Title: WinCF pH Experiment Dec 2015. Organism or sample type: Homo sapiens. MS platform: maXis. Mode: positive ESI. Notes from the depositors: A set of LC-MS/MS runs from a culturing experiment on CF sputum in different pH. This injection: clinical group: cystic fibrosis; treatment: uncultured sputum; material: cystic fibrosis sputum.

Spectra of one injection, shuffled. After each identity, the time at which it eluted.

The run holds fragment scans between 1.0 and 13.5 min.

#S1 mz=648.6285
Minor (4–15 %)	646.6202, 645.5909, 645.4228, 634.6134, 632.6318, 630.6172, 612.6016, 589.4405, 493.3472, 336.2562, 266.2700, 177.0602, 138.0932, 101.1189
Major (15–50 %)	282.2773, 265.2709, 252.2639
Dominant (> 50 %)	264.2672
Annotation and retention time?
Cer 18:1;O2/24:1, C42H81NO3, [M+H]+; ceramide by its class-specific fragments. Eluted at 9.9 min.
Fragment ions: 264.2672 C18H34N+; 282.2773 C18H36NO+; 612.6016 C42H78NO+ (loss of 2 H2O); 630.6172 C42H80NO2+ (loss of H2O); 634.6134 C41H80NO3+ (loss of CH2)

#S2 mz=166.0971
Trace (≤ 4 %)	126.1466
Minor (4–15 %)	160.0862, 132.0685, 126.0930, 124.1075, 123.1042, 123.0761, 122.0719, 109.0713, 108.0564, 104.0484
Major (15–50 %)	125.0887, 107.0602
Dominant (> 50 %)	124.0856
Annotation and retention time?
C8H12N3O+; most likely C8H11N3O as [M+H]+. No structure assigned. Confidence 0.93. Eluted at 10.2 min.
Fragment ions: 104.0484 C7H6N+ (loss of CH6N2O); 107.0602 C6H7N2+ (loss of C2H5NO); 124.0856 C6H10N3+ (loss of C2H2O)
Possible structures for C8H11N3O [M+H]+ (probability): 18% N-(4,6-dimethylpyrimidin-2-yl)acetamide, CC(=O)Nc1nc(C)cc(C)n1; 82% not listed

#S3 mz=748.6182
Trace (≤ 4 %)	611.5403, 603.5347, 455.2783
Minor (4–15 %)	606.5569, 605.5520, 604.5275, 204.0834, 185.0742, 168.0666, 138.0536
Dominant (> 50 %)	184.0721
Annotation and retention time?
Level 3: PC O-34:0 | C42H86NO7P | [M+H]+. Eluted at 7.8 min.
Fragment ions: 138.0536 C7H8NO2+; 184.0721 C5H15NO4P+; 605.5520 C39H73O4+

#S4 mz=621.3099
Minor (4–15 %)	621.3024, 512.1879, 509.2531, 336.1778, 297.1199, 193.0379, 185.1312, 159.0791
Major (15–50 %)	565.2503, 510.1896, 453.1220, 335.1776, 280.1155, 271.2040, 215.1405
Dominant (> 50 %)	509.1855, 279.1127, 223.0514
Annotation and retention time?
C33H51O7P2+; most likely C33H50O7P2 as [M+H]+. No structure assigned. Confidence 0.95. Eluted at 9.0 min.
Fragment ions: 159.0791 C11H11O+; 185.1312 C14H17+; 193.0379 C3H15O5P2+; 223.0514 C11H12O3P+; 271.2040 C19H27O+; 453.1220 C21H27O7P2+; 509.1855 C25H35O7P2+; 621.3024 C33H51O7P2+ (precursor)
Possible structures for C33H50O7P2 [M+H]+ (probability): 45% CC(C)(C)c1ccc(OP2OCC3(CO2)COP(=O)(Oc2ccc(C(C)(C)C)cc2C(C)(C)C)OC3)c(C(C)(C)C)c1; 55% not listed

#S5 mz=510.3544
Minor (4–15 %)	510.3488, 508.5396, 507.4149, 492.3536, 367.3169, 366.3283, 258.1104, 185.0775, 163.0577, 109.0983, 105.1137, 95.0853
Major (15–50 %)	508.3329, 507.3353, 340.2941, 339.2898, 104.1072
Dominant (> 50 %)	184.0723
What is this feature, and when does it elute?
lysophosphatidylcholine; LPC 17:0; C25H52NO7P; [M+H]+. The spectrum gives chain length, not branching or attachment site. Eluted at 6.8 min.
Fragment ions: 95.0853 C7H11+; 104.1072 C5H14NO+; 184.0723 C5H15NO4P+; 339.2898 C21H39O3+; 367.3169 C23H43O3+; 510.3488 C25H53NO7P+ (precursor)

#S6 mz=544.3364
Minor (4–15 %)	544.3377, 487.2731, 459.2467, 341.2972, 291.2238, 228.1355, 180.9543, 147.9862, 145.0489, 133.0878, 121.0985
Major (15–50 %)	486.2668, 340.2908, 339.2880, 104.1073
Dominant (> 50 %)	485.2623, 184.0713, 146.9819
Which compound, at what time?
C26H52NNaO7P+; most likely C26H52NO7P as [M+Na]+. No structure assigned. Likely class: Glycerophospholipids. Confidence 0.94. Eluted at 6.7 min.
Fragment ions: 104.1073 C5H14NO+; 145.0489 C6H9O4+; 146.9819 C2H5NaO4P+; 459.2467 C21H41NaO7P+ (loss of C5H11N); 485.2623 C23H43NaO7P+ (loss of C3H9N); 544.3377 C26H52NNaO7P+ (precursor)

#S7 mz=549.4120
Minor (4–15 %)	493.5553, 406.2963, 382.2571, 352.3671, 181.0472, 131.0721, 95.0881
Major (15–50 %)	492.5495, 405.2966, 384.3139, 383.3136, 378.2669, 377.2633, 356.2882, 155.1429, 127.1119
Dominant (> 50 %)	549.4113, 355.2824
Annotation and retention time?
C31H58NaO6+; most likely C31H58O6 as [M+Na]+. No structure assigned. Likely class: Glycerolipids. Confidence 0.93. Eluted at 10.7 min.
Fragment ions: 127.1119 C8H15O+; 155.1429 C10H19O+; 181.0472 C7H10NaO4+; 377.2633 C21H38NaO4+; 405.2966 C23H42NaO4+; 549.4113 C31H58NaO6+ (precursor)

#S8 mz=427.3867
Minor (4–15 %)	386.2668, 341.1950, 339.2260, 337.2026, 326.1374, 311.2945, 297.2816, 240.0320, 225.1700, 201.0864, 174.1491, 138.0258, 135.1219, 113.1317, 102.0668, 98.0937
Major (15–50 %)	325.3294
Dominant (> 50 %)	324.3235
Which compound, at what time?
C25H51N2O3+; most likely C25H50N2O3 as [M+H]+. No structure assigned. Likely class: Carboxylic acids and derivatives. Confidence 0.91. Eluted at 6.9 min.
Fragment ions: 113.1317 C8H17+; 174.1491 C9H20NO2+; 311.2945 C20H39O2+; 324.3235 C21H42NO+
Possible structures for C25H50N2O3 [M+H]+ (probability): 38% carboxymethyl-dimethyl-[3-(octadecanoylamino)propyl]azanium, CCCCCCCCCCCCCCCCCC(=O)NCCC[N+](C)(C)CC(=O)[O-]; 6% CC(C)CCCCCCCCCCCCCCC(=O)NCCC[N+](C)(C)CC(=O)[O-]; 56% not listed

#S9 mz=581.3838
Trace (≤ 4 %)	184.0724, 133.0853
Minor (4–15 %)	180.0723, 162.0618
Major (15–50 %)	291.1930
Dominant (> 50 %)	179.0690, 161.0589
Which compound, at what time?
The ion is C36H53O6+. Likely class: Cinnamic acids and derivatives. Confidence 1.00. Eluted at 7.9 min.
Fragment ions: 161.0589 C10H9O2+; 179.0690 C10H11O3+; 291.1930 C18H27O3+
Possible structures for C18H26O3 [2M+H]+ (probability): 30% Octinoxate, CCCCC(CC)COC(=O)C=Cc1ccc(OC)cc1; 17% octyl 3-(4-methoxyphenyl)prop-2-enoate, CCCCCCCCOC(=O)C=Cc1ccc(OC)cc1; 3% octan-2-yl (E)-3-(4-methoxyphenyl)prop-2-enoate, CCCCCCC(C)OC(=O)C=Cc1ccc(OC)cc1; 3% octan-3-yl 3-(4-methoxyphenyl)prop-2-enoate, CCCCCC(CC)OC(=O)C=Cc1ccc(OC)cc1; 47% not listed

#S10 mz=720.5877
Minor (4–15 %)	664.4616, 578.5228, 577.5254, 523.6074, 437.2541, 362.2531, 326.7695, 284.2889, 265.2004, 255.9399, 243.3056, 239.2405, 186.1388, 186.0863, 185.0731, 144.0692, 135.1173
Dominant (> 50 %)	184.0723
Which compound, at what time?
Lipid: PC O-32:0 (C40H82NO7P, [M+H]+). Eluted at 13.3 min.
Fragment ions: 135.1173 C10H15+; 184.0723 C5H15NO4P+; 578.5228 C33H73NO4P+

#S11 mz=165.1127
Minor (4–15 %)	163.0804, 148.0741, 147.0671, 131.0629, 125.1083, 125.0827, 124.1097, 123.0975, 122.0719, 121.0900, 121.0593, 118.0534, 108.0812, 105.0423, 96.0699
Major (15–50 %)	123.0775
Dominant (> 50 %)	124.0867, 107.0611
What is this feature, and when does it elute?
The ion is C8H13N4+. Confidence 0.94. Eluted at 13.2 min.
Fragment ions: 107.0611 C6H7N2+ (loss of C2H6N2); 108.0812 C7H10N+ (loss of CH3N3); 122.0719 C6H8N3+ (loss of C2H5N); 123.0775 C6H9N3+•; 124.0867 C6H10N3+ (loss of C2H3N); 125.0827 C5H9N4+ (loss of C3H4)

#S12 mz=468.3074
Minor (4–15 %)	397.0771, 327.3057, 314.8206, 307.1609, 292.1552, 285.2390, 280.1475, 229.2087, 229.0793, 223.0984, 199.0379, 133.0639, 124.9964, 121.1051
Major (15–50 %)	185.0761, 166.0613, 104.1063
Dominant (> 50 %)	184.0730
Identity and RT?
lysophosphatidylcholine; LPC 14:0; C22H46NO7P; [M+H]+. Eluted at 6.1 min.
Fragment ions: 104.1063 C5H14NO+; 133.0639 C9H9O+; 166.0613 C5H13NO3P+; 184.0730 C5H15NO4P+
